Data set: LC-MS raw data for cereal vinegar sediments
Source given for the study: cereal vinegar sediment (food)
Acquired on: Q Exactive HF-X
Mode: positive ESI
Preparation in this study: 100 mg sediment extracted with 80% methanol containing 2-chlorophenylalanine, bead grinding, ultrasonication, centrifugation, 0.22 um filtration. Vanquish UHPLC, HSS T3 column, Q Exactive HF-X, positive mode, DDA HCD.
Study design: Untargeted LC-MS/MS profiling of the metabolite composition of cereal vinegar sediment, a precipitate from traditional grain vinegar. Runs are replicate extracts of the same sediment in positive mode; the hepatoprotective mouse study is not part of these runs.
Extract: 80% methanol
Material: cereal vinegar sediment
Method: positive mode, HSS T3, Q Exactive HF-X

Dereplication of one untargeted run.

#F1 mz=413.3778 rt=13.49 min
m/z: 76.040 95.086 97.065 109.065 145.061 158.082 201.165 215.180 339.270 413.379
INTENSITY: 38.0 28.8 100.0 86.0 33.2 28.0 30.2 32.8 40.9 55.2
ion: - [C7H11+] [C6H9O+] [C7H9O+] - - [C15H21+] [C16H23+] - [C29H49O+ precursor]
Assignment: Ion formula C29H49O+; adduct and structure open. Likely class: Steroids and steroid derivatives.
Candidates for C29H48O [M+H]+, with the chance of each: CCC1CC2=CC(=O)CCC2(C)C2CCC3(C)C(C(C)CCCC(C)C)CCC3C12 0.09; CC(C)CCCC(C)C1CCC2C3C(CCC12C)C1(C)CCC(=O)C=C1CC3(C)C 0.05; none of these 0.86

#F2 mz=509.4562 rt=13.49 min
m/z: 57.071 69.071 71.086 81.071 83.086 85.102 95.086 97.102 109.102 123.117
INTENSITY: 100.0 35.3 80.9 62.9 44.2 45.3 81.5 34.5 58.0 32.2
ion: [C4H9+] [C5H9+] [C5H11+] [C6H9+] [C6H11+] [C6H13+] [C7H11+] [C7H13+] [C8H13+] [C9H15+]
Assignment: Best ion formula, uncertain: C32H61O4+.

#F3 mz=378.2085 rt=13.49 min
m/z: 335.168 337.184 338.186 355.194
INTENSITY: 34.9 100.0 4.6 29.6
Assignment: Unassigned.

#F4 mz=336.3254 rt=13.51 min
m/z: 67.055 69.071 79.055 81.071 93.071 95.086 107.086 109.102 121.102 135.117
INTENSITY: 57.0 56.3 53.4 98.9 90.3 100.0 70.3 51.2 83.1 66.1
ion: [C5H7+] [C5H9+] [C6H7+] [C6H9+] [C7H9+] [C7H11+] [C8H11+] [C8H13+] [C9H13+] [C10H15+]
Assignment: Ion formula C22H42NO+; adduct and structure open.

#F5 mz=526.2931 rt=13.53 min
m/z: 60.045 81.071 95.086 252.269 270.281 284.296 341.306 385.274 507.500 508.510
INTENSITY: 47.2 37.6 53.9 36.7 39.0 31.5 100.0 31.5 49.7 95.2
ion: [C2H6NO+] [C6H9+] [C7H11+] [C17H34N+] [C17H36NO+] [C18H38NO+] [C21H41O3+] [C25H37O3+] - -
Assignment: Precursor ion composition C27H45NO7P+; no structure assigned.

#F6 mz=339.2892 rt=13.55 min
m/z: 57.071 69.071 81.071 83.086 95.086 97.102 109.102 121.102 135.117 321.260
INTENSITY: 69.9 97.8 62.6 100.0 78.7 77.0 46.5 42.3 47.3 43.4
ion: [C4H9+] [C5H9+] [C6H9+] [C6H11+] [C7H11+] [C7H13+] [C8H13+] [C9H13+] [C10H15+] -
Assignment: C21H39O3+; most likely C21H40O4 as [M+H-H2O]+. No structure assigned. Likely class: Glycerolipids.

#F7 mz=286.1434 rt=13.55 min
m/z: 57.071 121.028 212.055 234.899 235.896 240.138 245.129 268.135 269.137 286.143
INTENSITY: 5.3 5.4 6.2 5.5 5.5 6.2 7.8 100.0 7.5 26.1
ion: [C4H9+] [C7H5O2+] - - - - - [C17H18NO2+ loss of H2O] - [C17H20NO3+ precursor]
Assignment: Ion formula C17H20NO3+; adduct and structure open.

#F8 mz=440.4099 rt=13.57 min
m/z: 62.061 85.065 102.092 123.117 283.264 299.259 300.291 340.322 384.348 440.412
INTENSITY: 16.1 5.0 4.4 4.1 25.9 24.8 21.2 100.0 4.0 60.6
ion: [C2H8NO+] [C5H9O+] [C5H12NO+] [C9H15+] [C18H35O2+] [C18H35O3+] [C18H38NO2+] [C21H42NO2+] [C23H46NO3+ loss of C4H8] [C27H54NO3+ precursor]
Assignment: C27H54NO3+; most likely C27H53NO3 as [M+H]+. No structure assigned. Likely class: Fatty Acyls.
Candidates for C27H53NO3 [M+H]+, with the chance of each: CCCCCCCCCCCCCCCC(=O)OCCN1C(C)(C)CC(O)CC1(C)C (in silico) 0.20; none of these 0.80

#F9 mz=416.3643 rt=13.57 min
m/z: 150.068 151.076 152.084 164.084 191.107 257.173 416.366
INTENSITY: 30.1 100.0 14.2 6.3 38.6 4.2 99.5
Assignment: No annotation.

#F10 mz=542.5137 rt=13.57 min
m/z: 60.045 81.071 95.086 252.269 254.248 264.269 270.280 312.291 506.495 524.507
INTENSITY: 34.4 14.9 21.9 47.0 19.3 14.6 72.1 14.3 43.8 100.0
ion: [C2H6NO+] [C6H9+] [C7H11+] [C17H34N+] [C16H32NO+] [C18H34N+] [C17H36NO+] [C19H38NO2+] [C33H64NO2+ loss of 2 H2O] [C33H66NO3+ loss of H2O]
Assignment: C33H68NO4+; most likely C33H67NO4 as [M+H]+. No structure assigned. Likely class: Sphingolipids.

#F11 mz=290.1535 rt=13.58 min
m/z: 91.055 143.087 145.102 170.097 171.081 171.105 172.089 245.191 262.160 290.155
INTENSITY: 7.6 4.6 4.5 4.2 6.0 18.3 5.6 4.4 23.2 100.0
ion: [C7H7+] [C11H11+] [C11H13+] [C12H12N+] [C12H11O+] [C12H13N+•] [C12H12O+•] - [C19H20N+ loss of CO] [C20H20NO+ precursor]
Assignment: Level 4: C20H20NO+.

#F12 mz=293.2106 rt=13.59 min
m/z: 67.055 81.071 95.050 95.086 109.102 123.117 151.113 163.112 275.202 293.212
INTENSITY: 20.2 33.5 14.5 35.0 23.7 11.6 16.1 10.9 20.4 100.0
ion: [C5H7+] [C6H9+] [C6H7O+] [C7H11+] [C8H13+] [C9H15+] [C10H15O+] [C11H15O+] [C18H27O2+ loss of H2O] [C18H29O3+ precursor]
Assignment: Ion formula C18H29O3+; adduct and structure open. Likely class: Fatty Acyls. May be an in-source fragment.

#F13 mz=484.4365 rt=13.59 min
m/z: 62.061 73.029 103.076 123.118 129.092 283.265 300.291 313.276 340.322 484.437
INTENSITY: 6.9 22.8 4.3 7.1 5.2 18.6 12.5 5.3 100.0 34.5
ion: [C2H8NO+] [C3H5O2+] [C5H11O2+] [C9H15+] [C7H13O2+] [C18H35O2+] [C18H38NO2+] [C19H37O3+] [C21H42NO2+] [C29H58NO4+ precursor]
Assignment: Ion formula C29H58NO4+; adduct and structure open. Likely class: Fatty Acyls.

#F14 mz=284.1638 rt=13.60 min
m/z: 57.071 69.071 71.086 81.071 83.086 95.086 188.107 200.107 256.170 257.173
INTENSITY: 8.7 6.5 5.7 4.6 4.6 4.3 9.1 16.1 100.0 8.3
ion: [C4H9+] [C5H9+] [C5H11+] [C6H9+] [C6H11+] [C7H11+] [C12H14NO+ loss of C6H8O] [C13H14NO+ loss of C5H8O] [C17H22NO+ loss of CO] -
Assignment: Ion formula C18H22NO2+; adduct and structure open.

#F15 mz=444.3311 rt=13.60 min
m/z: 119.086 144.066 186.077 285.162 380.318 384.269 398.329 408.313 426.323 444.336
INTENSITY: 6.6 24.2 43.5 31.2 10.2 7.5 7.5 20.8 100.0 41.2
ion: [C9H11+] [C6H10NO3+] [C8H12NO4+] - [C23H42NO3+ loss of CH2O2 + H2O] - [C23H44NO4+ loss of CH2O2] [C24H42NO4+ loss of 2 H2O] [C24H44NO5+ loss of H2O] [C24H46NO6+ precursor]
Assignment: Ion formula C24H46NO6+; adduct and structure open.

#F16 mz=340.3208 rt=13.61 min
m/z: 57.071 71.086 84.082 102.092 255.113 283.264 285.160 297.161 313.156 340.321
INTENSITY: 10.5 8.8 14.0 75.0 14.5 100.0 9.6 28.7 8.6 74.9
ion: [C4H9+] [C5H11+] [C5H10N+] [C5H12NO+] - [C18H35O2+ loss of C3H7N] - - - [C21H42NO2+ precursor]
Assignment: Ion formula C21H42NO2+; adduct and structure open.
Candidates for C21H43NO3 [M+H-H2O]+, with the chance of each: N-(2-hydroxyethyl)-N-(2-hydroxypropyl)hexadecanamide, CCCCCCCCCCCCCCCC(=O)N(CCO)CC(C)O 0.34; none of these 0.66

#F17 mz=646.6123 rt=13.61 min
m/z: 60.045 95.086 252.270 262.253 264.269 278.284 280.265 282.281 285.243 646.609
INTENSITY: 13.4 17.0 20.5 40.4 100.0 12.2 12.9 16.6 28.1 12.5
ion: [C2H6NO+] [C7H11+] [C17H34N+] [C18H32N+] [C18H34N+] - [C18H34NO+] - - [C42H80NO3+ precursor]
Assignment: Level 3: Cer 42:3;O2 | C42H79NO3 | [M+H]+.

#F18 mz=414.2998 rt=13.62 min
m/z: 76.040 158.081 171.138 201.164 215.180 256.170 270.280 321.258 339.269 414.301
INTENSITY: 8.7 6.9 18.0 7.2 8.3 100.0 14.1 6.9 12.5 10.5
ion: [C2H6NO2+] [C7H12NO3+] [C10H19O2+] [C15H21+] [C16H23+] [C17H22NO+] - [C24H33+ loss of C2H7NO3] [C24H35O+ loss of C2H5NO2] [C26H40NO3+ precursor]
Assignment: Ion formula C26H40NO3+; adduct and structure open.

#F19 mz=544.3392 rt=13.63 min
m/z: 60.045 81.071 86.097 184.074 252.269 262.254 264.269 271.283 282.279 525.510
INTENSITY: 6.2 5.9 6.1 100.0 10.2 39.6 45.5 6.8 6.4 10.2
ion: [C2H6NO+] [C6H9+] [C5H12N+] [C5H15NO4P+] [C17H34N+] [C18H32N+] [C18H34N+] - - -
Assignment: [M+H]+ of LPC 20:4, C28H50NO7P (rule-based lipid annotation).

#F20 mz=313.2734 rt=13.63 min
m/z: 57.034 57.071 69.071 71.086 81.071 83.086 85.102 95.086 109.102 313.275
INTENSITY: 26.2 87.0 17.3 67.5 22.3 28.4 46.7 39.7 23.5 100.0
ion: [C3H5O+] [C4H9+] [C5H9+] [C5H11+] [C6H9+] [C6H11+] [C6H13+] [C7H11+] [C8H13+] [C19H37O3+ precursor]
Assignment: Ion formula C19H37O3+; adduct and structure open. Likely class: Glycerolipids. May be an in-source fragment.
